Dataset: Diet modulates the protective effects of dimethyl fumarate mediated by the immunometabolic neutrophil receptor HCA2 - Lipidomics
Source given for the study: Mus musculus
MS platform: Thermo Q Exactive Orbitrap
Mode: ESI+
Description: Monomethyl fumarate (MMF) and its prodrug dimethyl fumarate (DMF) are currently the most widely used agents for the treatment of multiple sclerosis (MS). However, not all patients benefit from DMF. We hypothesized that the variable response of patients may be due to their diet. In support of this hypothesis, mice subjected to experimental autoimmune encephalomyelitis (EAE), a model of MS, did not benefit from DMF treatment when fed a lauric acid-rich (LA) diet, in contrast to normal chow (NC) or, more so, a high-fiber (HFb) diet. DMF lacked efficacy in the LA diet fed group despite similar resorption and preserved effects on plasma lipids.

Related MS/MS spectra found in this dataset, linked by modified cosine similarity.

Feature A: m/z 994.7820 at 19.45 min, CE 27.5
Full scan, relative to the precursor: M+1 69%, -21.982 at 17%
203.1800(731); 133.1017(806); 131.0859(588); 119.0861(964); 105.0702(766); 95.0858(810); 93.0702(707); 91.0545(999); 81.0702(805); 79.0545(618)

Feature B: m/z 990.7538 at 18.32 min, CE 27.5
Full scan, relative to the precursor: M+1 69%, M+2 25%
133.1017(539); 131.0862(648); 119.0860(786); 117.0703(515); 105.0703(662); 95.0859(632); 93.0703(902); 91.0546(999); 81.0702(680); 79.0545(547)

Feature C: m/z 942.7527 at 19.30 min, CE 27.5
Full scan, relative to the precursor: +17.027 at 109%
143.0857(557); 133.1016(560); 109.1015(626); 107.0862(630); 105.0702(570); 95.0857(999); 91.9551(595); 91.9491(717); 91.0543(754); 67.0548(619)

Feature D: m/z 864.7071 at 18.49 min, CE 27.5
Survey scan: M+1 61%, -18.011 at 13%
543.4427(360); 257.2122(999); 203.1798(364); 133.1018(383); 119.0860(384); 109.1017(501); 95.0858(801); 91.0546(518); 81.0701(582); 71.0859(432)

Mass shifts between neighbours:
A - B: 4.0282 (+H4)
A - D: 130.0749 (+C10H10)
A - C: 52.0294 (+C4H4)

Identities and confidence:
A: Main product ions: 119.0861 C9H11+, 95.0858 C7H11+, 91.0545 C7H7+. triacylglycerol; TG 62:13; C65H100O6; [M+NH4]+.
B: The ion is C65H100NO6+. Likely class: Glycerolipids.
D: Main product ions: 257.2122 C15H29O3+, 95.0858 C7H11+, 81.0701 C6H9+. Ion C55H94NO6+, likely [M+NH4]+ of C55H90O6; structure open. Likely class: Glycerolipids. (p = 1.00)
C: Ion C61H100NO6+, likely [M+NH4]+ of C61H96O6; structure open. Likely class: Glycerolipids.
